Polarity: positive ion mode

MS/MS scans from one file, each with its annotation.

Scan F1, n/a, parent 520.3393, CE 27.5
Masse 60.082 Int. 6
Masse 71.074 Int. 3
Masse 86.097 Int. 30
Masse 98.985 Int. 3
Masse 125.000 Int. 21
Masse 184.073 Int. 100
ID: Lipid: LPC 18:2 (C26H50NO7P, [M+H]+). Double-bond position and branching are not determined.
Annotated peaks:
- m/z 184.073 C5H15NO4P+
- m/z 125.000 C2H6O4P+
- m/z 86.097 C5H12N+
- m/z 60.082 C3H10N+

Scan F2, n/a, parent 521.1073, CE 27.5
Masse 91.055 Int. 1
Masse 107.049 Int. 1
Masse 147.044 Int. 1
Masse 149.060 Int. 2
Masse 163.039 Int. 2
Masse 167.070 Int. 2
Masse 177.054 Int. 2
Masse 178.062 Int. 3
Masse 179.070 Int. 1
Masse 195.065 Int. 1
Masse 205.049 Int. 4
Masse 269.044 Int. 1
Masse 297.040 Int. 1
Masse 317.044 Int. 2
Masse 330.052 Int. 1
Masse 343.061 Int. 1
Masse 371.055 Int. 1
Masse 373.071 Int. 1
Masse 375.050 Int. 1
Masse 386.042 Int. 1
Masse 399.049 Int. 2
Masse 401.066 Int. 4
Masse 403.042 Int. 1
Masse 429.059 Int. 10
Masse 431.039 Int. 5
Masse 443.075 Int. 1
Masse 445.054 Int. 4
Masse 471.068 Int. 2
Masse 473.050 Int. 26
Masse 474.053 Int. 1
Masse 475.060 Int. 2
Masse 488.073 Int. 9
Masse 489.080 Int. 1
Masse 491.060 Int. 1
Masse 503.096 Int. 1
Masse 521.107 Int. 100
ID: Best ion formula, uncertain: C27H21O11+.
Annotated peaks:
- m/z 521.107 precursor
- m/z 503.096 C27H19O10+
- m/z 489.080 C26H17O10+
- m/z 488.073 C26H16O10+•
- m/z 473.050 C25H13O10+
- m/z 445.054 C24H13O9+
- m/z 429.059 C24H13O8+
- m/z 401.066 C23H13O7+
- m/z 373.071 C22H13O6+
- m/z 205.049 C11H9O4+
- m/z 178.062 C10H10O3+•
- m/z 177.054 C10H9O3+
- m/z 167.070 C9H11O3+
- m/z 163.039 C9H7O3+
- m/z 149.060 C9H9O2+

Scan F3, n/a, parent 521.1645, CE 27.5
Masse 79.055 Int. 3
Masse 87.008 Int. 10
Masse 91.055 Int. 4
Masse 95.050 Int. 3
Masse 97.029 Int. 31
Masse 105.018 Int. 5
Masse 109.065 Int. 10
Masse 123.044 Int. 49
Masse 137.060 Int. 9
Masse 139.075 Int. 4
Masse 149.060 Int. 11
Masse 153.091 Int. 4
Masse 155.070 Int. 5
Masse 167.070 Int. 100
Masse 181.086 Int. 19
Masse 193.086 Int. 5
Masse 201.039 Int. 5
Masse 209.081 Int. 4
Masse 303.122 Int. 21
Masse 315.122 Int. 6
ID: Composition C25H29O12+; not identified further.
Annotated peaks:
- m/z 315.122 C18H19O5+
- m/z 303.122 C17H19O5+
- m/z 201.039 C8H9O6+
- m/z 193.086 C11H13O3+
- m/z 181.086 C10H13O3+
- m/z 167.070 C9H11O3+
- m/z 155.070 C8H11O3+
- m/z 149.060 C9H9O2+
- m/z 139.075 C8H11O2+
- m/z 137.060 C8H9O2+
- m/z 123.044 C7H7O2+
- m/z 109.065 C7H9O+
- m/z 105.018 C3H5O4+
- m/z 97.029 C5H5O2+
- m/z 87.008 C3H3O3+

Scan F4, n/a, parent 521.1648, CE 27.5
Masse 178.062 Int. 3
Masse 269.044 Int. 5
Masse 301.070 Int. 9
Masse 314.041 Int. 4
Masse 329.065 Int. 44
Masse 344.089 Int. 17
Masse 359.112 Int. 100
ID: Level 3: related to the [M+H]+ ion of Centaurein, COc1ccc(-c2oc3cc(OC4OC(CO)C(O)C(O)C4O)c(OC)c(O)c3c(=O)c2OC)cc1O, with +CH2 -O (-1.9793 Da). Likely C25H28O12, observed as [M+H]+. Treat the relationship as a lead only.
Annotated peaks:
- m/z 359.112 C19H19O7+
- m/z 344.089 C18H16O7+•
- m/z 329.065 C17H13O7+
- m/z 301.070 C16H13O6+
- m/z 269.044 C15H9O5+

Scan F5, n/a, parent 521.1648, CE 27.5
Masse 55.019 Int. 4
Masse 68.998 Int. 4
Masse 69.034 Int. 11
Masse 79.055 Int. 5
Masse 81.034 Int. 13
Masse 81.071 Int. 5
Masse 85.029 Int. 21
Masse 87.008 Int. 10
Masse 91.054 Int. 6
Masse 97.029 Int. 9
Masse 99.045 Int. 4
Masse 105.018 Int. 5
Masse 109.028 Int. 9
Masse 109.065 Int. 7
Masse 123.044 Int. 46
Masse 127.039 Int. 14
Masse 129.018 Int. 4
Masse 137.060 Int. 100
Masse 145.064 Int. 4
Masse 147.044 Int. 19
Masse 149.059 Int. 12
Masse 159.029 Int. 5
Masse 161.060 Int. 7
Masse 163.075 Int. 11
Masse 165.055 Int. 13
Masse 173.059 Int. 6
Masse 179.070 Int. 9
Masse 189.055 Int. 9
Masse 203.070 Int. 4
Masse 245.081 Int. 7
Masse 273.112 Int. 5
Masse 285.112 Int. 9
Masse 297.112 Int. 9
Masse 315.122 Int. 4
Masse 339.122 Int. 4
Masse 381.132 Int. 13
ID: Likely formula C25H28O12 ([M+H]+, ion C25H29O12+).
Annotated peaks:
- m/z 381.132 C22H21O6+
- m/z 339.122 C20H19O5+
- m/z 297.112 C18H17O4+
- m/z 285.112 C17H17O4+
- m/z 273.112 C16H17O4+
- m/z 245.081 C14H13O4+
- m/z 189.055 C11H9O3+
- m/z 179.070 C10H11O3+
- m/z 173.059 C11H9O2+
- m/z 165.055 C9H9O3+
- m/z 163.075 C10H11O2+
- m/z 161.060 C10H9O2+
- m/z 159.029 C6H7O5+
- m/z 149.059 C9H9O2+
- m/z 147.044 C9H7O2+
- m/z 145.064 C10H9O+
- m/z 137.060 C8H9O2+
- m/z 127.039 C6H7O3+
- m/z 123.044 C7H7O2+
- m/z 109.065 C7H9O+
- m/z 109.028 C6H5O2+
- m/z 105.018 C3H5O4+
- m/z 99.045 C5H7O2+
- m/z 97.029 C5H5O2+
- m/z 91.054 C7H7+
- m/z 87.008 C3H3O3+
- m/z 85.029 C4H5O2+
- m/z 81.071 C6H9+
- m/z 81.034 C5H5O+
- m/z 79.055 C6H7+
- m/z 69.034 C4H5O+
- m/z 55.019 C3H3O+

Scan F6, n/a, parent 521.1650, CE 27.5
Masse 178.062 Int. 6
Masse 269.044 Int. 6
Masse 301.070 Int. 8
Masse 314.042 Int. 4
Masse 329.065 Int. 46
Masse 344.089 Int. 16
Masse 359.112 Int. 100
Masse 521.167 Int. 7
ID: Level 3: related to the [M+H]+ ion of Centaurein, COc1ccc(-c2oc3cc(OC4OC(CO)C(O)C(O)C4O)c(OC)c(O)c3c(=O)c2OC)cc1O, with +CH2 -O (-1.9793 Da). So [M+H]+ of C25H28O12. The link is tentative.
Annotated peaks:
- m/z 521.167 precursor
- m/z 359.112 C19H19O7+
- m/z 344.089 C18H16O7+•
- m/z 329.065 C17H13O7+
- m/z 301.070 C16H13O6+
- m/z 269.044 C15H9O5+

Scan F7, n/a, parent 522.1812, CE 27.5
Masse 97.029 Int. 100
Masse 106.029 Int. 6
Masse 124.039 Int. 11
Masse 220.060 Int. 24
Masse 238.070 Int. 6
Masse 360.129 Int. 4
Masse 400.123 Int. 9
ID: Best ion formula, uncertain: C21H32NO14+.
Annotated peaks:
- m/z 400.123 C17H22NO10+
- m/z 238.070 C11H12NO5+
- m/z 220.060 C11H10NO4+
- m/z 97.029 C5H5O2+

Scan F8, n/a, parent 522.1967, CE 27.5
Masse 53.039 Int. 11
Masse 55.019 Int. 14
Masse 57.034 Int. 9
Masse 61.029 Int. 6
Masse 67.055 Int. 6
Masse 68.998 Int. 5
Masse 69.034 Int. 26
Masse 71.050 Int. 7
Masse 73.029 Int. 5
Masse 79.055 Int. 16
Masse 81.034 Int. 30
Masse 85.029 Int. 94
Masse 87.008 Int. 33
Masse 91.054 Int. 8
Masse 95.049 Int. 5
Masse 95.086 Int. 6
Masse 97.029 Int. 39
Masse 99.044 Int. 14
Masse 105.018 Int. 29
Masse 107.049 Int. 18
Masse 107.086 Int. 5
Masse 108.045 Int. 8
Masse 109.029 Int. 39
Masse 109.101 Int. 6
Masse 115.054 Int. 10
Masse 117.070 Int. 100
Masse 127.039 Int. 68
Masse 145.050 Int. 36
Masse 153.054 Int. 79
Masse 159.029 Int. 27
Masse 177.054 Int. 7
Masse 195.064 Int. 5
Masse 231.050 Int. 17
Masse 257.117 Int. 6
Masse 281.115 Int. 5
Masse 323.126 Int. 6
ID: Likely formula C25H28O11 ([M+NH4]+, ion C25H32NO11+).
Annotated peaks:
- m/z 257.117 C16H17O3+
- m/z 231.050 C9H11O7+
- m/z 195.064 C10H11O4+
- m/z 177.054 C10H9O3+
- m/z 159.029 C6H7O5+
- m/z 153.054 C8H9O3+
- m/z 145.050 C6H9O4+
- m/z 127.039 C6H7O3+
- m/z 117.070 C9H9+
- m/z 115.054 C9H7+
- m/z 109.101 C8H13+
- m/z 109.029 C6H5O2+
- m/z 107.086 C8H11+
- m/z 107.049 C7H7O+
- m/z 105.018 C3H5O4+
- m/z 99.044 C5H7O2+
- m/z 97.029 C5H5O2+
- m/z 95.086 C7H11+
- m/z 95.049 C6H7O+
- m/z 91.054 C7H7+
- m/z 87.008 C3H3O3+
- m/z 85.029 C4H5O2+
- m/z 81.034 C5H5O+
- m/z 79.055 C6H7+
- m/z 73.029 C3H5O2+
- m/z 71.050 C4H7O+
- m/z 69.034 C4H5O+
- m/z 68.998 C3HO2+
- m/z 67.055 C5H7+
- m/z 61.029 C2H5O2+
- m/z 57.034 C3H5O+
- m/z 55.019 C3H3O+
- m/z 53.039 C4H5+

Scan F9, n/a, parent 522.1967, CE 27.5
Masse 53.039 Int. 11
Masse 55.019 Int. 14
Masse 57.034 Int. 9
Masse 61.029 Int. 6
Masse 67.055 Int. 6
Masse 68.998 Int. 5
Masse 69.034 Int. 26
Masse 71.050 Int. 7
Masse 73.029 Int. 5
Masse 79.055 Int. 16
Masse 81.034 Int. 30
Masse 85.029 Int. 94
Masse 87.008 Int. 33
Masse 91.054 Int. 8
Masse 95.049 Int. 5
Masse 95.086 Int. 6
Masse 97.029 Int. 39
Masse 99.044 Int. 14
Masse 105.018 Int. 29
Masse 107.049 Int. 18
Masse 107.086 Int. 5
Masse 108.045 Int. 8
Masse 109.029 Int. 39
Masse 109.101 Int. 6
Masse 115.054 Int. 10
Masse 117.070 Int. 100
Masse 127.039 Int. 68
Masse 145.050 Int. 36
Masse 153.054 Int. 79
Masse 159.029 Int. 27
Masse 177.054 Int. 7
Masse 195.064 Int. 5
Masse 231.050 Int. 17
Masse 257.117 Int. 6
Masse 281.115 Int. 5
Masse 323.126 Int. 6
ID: Likely formula C25H28O11 ([M+NH4]+, ion C25H32NO11+).
Annotated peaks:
- m/z 257.117 C16H17O3+
- m/z 231.050 C9H11O7+
- m/z 195.064 C10H11O4+
- m/z 177.054 C10H9O3+
- m/z 159.029 C6H7O5+
- m/z 153.054 C8H9O3+
- m/z 145.050 C6H9O4+
- m/z 127.039 C6H7O3+
- m/z 117.070 C9H9+
- m/z 115.054 C9H7+
- m/z 109.101 C8H13+
- m/z 109.029 C6H5O2+
- m/z 107.086 C8H11+
- m/z 107.049 C7H7O+
- m/z 105.018 C3H5O4+
- m/z 99.044 C5H7O2+
- m/z 97.029 C5H5O2+
- m/z 95.086 C7H11+
- m/z 95.049 C6H7O+
- m/z 91.054 C7H7+
- m/z 87.008 C3H3O3+
- m/z 85.029 C4H5O2+
- m/z 81.034 C5H5O+
- m/z 79.055 C6H7+
- m/z 73.029 C3H5O2+
- m/z 71.050 C4H7O+
- m/z 69.034 C4H5O+
- m/z 68.998 C3HO2+
- m/z 67.055 C5H7+
- m/z 61.029 C2H5O2+
- m/z 57.034 C3H5O+
- m/z 55.019 C3H3O+
- m/z 53.039 C4H5+

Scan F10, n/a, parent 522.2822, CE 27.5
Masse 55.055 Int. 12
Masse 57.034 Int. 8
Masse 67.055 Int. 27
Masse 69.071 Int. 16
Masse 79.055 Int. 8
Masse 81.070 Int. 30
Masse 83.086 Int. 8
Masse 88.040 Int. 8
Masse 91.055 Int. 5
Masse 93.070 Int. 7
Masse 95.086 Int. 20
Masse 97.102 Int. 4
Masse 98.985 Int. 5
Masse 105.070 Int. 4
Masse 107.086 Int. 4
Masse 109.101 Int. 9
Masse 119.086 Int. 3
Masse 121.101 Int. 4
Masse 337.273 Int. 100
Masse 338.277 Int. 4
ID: Composition C24H45NO9P+; not identified further. Likely class: Glycerophospholipids.
Annotated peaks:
- m/z 337.273 C21H37O3+
- m/z 109.101 C8H13+
- m/z 107.086 C8H11+
- m/z 98.985 H4O4P+
- m/z 95.086 C7H11+
- m/z 93.070 C7H9+
- m/z 91.055 C7H7+
- m/z 88.040 C3H6NO2+
- m/z 83.086 C6H11+
- m/z 81.070 C6H9+
- m/z 79.055 C6H7+
- m/z 69.071 C5H9+
- m/z 67.055 C5H7+
- m/z 57.034 C3H5O+
- m/z 55.055 C4H7+

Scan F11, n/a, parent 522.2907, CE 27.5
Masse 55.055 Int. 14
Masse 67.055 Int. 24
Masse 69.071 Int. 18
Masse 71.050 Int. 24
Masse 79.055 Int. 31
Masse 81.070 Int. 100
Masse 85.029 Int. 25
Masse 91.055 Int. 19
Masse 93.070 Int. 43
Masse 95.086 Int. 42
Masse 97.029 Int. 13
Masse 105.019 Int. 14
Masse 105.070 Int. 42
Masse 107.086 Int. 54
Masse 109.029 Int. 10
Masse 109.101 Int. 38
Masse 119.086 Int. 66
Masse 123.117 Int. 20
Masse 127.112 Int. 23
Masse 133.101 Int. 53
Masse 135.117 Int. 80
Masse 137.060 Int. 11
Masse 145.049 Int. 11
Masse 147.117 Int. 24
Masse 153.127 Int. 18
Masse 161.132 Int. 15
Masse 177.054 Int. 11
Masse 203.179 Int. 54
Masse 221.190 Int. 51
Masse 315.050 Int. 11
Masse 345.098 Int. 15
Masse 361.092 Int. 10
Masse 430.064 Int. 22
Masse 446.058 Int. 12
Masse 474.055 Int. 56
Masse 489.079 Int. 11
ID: Likely formula C24H40O11 ([M+NH4]+, ion C24H44NO11+).
Annotated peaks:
- m/z 221.190 C15H25O+
- m/z 203.179 C15H23+
- m/z 177.054 C10H9O3+
- m/z 161.132 C12H17+
- m/z 153.127 C10H17O+
- m/z 147.117 C11H15+
- m/z 145.049 C6H9O4+
- m/z 137.060 C8H9O2+
- m/z 135.117 C10H15+
- m/z 133.101 C10H13+
- m/z 127.112 C8H15O+
- m/z 123.117 C9H15+
- m/z 119.086 C9H11+
- m/z 109.101 C8H13+
- m/z 109.029 C6H5O2+
- m/z 107.086 C8H11+
- m/z 105.070 C8H9+
- m/z 105.019 C3H5O4+
- m/z 95.086 C7H11+
- m/z 93.070 C7H9+
- m/z 91.055 C7H7+
- m/z 85.029 C4H5O2+
- m/z 81.070 C6H9+
- m/z 79.055 C6H7+
- m/z 71.050 C4H7O+
- m/z 69.071 C5H9+
- m/z 67.055 C5H7+
- m/z 55.055 C4H7+

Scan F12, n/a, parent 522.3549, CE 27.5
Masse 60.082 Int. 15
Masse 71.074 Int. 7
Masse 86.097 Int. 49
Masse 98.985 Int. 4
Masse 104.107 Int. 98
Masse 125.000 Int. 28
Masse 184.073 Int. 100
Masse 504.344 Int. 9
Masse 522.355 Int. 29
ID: Lipid: LPC 18:1 (C26H52NO7P, [M+H]+).
Annotated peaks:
- m/z 522.355 precursor
- m/z 504.344 C26H51NO6P+
- m/z 184.073 C5H15NO4P+
- m/z 125.000 C2H6O4P+
- m/z 104.107 C5H14NO+
- m/z 98.985 H4O4P+
- m/z 86.097 C5H12N+
- m/z 60.082 C3H10N+

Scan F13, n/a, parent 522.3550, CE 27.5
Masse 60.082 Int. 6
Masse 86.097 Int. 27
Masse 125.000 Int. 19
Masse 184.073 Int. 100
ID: Level 3: LPC 18:1 | C26H52NO7P | [M+H]+.
Annotated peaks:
- m/z 184.073 C5H15NO4P+
- m/z 125.000 C2H6O4P+
- m/z 86.097 C5H12N+
- m/z 60.082 C3H10N+

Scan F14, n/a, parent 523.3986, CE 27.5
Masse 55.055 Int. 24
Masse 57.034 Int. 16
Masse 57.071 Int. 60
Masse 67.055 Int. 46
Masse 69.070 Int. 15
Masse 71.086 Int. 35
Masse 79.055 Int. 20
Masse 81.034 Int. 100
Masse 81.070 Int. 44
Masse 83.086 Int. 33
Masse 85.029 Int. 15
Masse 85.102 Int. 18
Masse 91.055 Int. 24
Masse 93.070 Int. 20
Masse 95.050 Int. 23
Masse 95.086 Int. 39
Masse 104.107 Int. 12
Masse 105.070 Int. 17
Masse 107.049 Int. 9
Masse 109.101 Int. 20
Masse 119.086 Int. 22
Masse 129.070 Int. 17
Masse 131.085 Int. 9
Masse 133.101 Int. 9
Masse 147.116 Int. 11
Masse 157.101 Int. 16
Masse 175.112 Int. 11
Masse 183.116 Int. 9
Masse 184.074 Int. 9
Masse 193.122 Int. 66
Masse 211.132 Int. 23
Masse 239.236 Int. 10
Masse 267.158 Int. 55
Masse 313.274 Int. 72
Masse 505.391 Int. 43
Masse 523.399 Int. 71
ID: Likely formula C31H54O6 ([M+H]+, ion C31H55O6+).
Annotated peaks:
- m/z 523.399 precursor
- m/z 313.274 C19H37O3+
- m/z 267.158 C15H23O4+
- m/z 239.236 C16H31O+
- m/z 211.132 C12H19O3+
- m/z 193.122 C12H17O2+
- m/z 183.116 C14H15+
- m/z 175.112 C12H15O+
- m/z 157.101 C12H13+
- m/z 147.116 C11H15+
- m/z 133.101 C10H13+
- m/z 131.085 C10H11+
- m/z 129.070 C10H9+
- m/z 119.086 C9H11+
- m/z 109.101 C8H13+
- m/z 107.049 C7H7O+
- m/z 105.070 C8H9+
- m/z 95.086 C7H11+
- m/z 95.050 C6H7O+
- m/z 93.070 C7H9+
- m/z 91.055 C7H7+
- m/z 85.102 C6H13+
- m/z 85.029 C4H5O2+
- m/z 83.086 C6H11+
- m/z 81.070 C6H9+
- m/z 81.034 C5H5O+
- m/z 79.055 C6H7+
- m/z 71.086 C5H11+
- m/z 69.070 C5H9+
- m/z 67.055 C5H7+
- m/z 57.071 C4H9+
- m/z 57.034 C3H5O+
- m/z 55.055 C4H7+

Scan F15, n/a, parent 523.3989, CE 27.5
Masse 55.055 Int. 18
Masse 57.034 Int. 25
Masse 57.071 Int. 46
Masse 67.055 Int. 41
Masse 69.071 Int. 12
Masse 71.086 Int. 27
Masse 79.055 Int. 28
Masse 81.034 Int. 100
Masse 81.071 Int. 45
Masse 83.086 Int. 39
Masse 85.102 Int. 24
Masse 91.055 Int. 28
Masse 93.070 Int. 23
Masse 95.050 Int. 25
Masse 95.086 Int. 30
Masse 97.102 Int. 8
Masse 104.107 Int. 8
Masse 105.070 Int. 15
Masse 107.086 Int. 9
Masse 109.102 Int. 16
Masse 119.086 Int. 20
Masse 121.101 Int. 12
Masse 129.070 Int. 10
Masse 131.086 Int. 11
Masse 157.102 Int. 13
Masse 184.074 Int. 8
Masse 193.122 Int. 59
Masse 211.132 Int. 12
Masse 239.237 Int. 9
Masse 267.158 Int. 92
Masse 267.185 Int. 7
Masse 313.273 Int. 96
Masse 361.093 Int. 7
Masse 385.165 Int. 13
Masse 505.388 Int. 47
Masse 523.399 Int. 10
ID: Likely formula C31H54O6 ([M+H]+, ion C31H55O6+).
Annotated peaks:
- m/z 523.399 precursor
- m/z 505.388 C31H53O5+
- m/z 313.273 C19H37O3+
- m/z 267.158 C15H23O4+
- m/z 239.237 C16H31O+
- m/z 211.132 C12H19O3+
- m/z 193.122 C12H17O2+
- m/z 157.102 C12H13+
- m/z 131.086 C10H11+
- m/z 129.070 C10H9+
- m/z 121.101 C9H13+
- m/z 119.086 C9H11+
- m/z 109.102 C8H13+
- m/z 107.086 C8H11+
- m/z 105.070 C8H9+
- m/z 97.102 C7H13+
- m/z 95.086 C7H11+
- m/z 95.050 C6H7O+
- m/z 93.070 C7H9+
- m/z 91.055 C7H7+
- m/z 85.102 C6H13+
- m/z 83.086 C6H11+
- m/z 81.071 C6H9+
- m/z 81.034 C5H5O+
- m/z 79.055 C6H7+
- m/z 71.086 C5H11+
- m/z 69.071 C5H9+
- m/z 67.055 C5H7+
- m/z 57.071 C4H9+
- m/z 57.034 C3H5O+
- m/z 55.055 C4H7+

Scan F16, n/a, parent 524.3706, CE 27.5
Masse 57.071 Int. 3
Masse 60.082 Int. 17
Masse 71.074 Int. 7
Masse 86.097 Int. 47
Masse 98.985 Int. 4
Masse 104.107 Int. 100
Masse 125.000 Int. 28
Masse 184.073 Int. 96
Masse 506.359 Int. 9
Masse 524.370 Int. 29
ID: [M+H]+ of LPC 18:0, C26H54NO7P (rule-based lipid annotation).
Annotated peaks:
- m/z 524.370 precursor
- m/z 506.359 C26H53NO6P+
- m/z 184.073 C5H15NO4P+
- m/z 125.000 C2H6O4P+
- m/z 104.107 C5H14NO+
- m/z 86.097 C5H12N+
- m/z 60.082 C3H10N+

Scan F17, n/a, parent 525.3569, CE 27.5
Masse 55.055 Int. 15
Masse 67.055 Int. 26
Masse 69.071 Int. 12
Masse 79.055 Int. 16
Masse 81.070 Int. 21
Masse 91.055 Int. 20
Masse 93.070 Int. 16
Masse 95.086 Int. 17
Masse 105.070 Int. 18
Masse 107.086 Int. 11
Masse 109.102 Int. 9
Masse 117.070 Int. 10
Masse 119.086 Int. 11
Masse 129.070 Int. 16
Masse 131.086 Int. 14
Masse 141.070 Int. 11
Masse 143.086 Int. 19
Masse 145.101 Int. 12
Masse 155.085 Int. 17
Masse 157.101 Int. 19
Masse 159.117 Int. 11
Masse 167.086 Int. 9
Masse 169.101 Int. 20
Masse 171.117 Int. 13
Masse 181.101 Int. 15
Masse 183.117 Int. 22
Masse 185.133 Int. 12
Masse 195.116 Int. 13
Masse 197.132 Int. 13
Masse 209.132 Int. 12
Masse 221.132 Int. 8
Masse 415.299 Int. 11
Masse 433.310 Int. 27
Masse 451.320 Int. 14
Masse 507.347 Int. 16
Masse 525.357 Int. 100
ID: Composition C33H49O5+; not identified further.
Annotated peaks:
- m/z 525.357 precursor
- m/z 507.347 C33H47O4+
- m/z 451.320 C30H43O3+
- m/z 433.310 C30H41O2+
- m/z 415.299 C30H39O+
- m/z 221.132 C17H17+
- m/z 209.132 C16H17+
- m/z 197.132 C15H17+
- m/z 195.116 C15H15+
- m/z 185.133 C14H17+
- m/z 183.117 C14H15+
- m/z 181.101 C14H13+
- m/z 171.117 C13H15+
- m/z 169.101 C13H13+
- m/z 167.086 C13H11+
- m/z 159.117 C12H15+
- m/z 157.101 C12H13+
- m/z 155.085 C12H11+
- m/z 145.101 C11H13+
- m/z 143.086 C11H11+
- m/z 141.070 C11H9+
- m/z 131.086 C10H11+
- m/z 129.070 C10H9+
- m/z 119.086 C9H11+
- m/z 117.070 C9H9+
- m/z 109.102 C8H13+
- m/z 107.086 C8H11+
- m/z 105.070 C8H9+
- m/z 95.086 C7H11+
- m/z 93.070 C7H9+
- m/z 91.055 C7H7+
- m/z 81.070 C6H9+
- m/z 79.055 C6H7+
- m/z 69.071 C5H9+
- m/z 67.055 C5H7+
- m/z 55.055 C4H7+

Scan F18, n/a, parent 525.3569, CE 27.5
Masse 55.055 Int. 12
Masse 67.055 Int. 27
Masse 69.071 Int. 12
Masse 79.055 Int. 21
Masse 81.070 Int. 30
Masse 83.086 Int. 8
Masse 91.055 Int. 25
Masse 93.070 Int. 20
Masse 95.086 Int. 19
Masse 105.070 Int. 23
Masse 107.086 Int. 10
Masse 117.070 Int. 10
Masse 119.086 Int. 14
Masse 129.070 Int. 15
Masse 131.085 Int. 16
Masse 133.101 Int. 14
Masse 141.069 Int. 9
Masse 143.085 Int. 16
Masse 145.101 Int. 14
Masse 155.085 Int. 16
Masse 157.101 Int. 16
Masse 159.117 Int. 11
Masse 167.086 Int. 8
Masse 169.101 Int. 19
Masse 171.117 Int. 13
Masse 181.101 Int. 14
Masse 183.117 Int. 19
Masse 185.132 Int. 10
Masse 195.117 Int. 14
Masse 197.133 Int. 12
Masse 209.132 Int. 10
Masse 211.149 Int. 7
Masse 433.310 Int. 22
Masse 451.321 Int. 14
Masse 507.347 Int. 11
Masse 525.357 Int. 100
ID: Composition C33H49O5+; not identified further.
Annotated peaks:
- m/z 525.357 precursor
- m/z 507.347 C33H47O4+
- m/z 451.321 C30H43O3+
- m/z 433.310 C30H41O2+
- m/z 211.149 C16H19+
- m/z 209.132 C16H17+
- m/z 197.133 C15H17+
- m/z 195.117 C15H15+
- m/z 185.132 C14H17+
- m/z 183.117 C14H15+
- m/z 181.101 C14H13+
- m/z 171.117 C13H15+
- m/z 169.101 C13H13+
- m/z 167.086 C13H11+
- m/z 159.117 C12H15+
- m/z 157.101 C12H13+
- m/z 155.085 C12H11+
- m/z 145.101 C11H13+
- m/z 143.085 C11H11+
- m/z 141.069 C11H9+
- m/z 133.101 C10H13+
- m/z 131.085 C10H11+
- m/z 129.070 C10H9+
- m/z 119.086 C9H11+
- m/z 117.070 C9H9+
- m/z 107.086 C8H11+
- m/z 105.070 C8H9+
- m/z 95.086 C7H11+
- m/z 93.070 C7H9+
- m/z 91.055 C7H7+
- m/z 83.086 C6H11+
- m/z 81.070 C6H9+
- m/z 79.055 C6H7+
- m/z 69.071 C5H9+
- m/z 67.055 C5H7+
- m/z 55.055 C4H7+
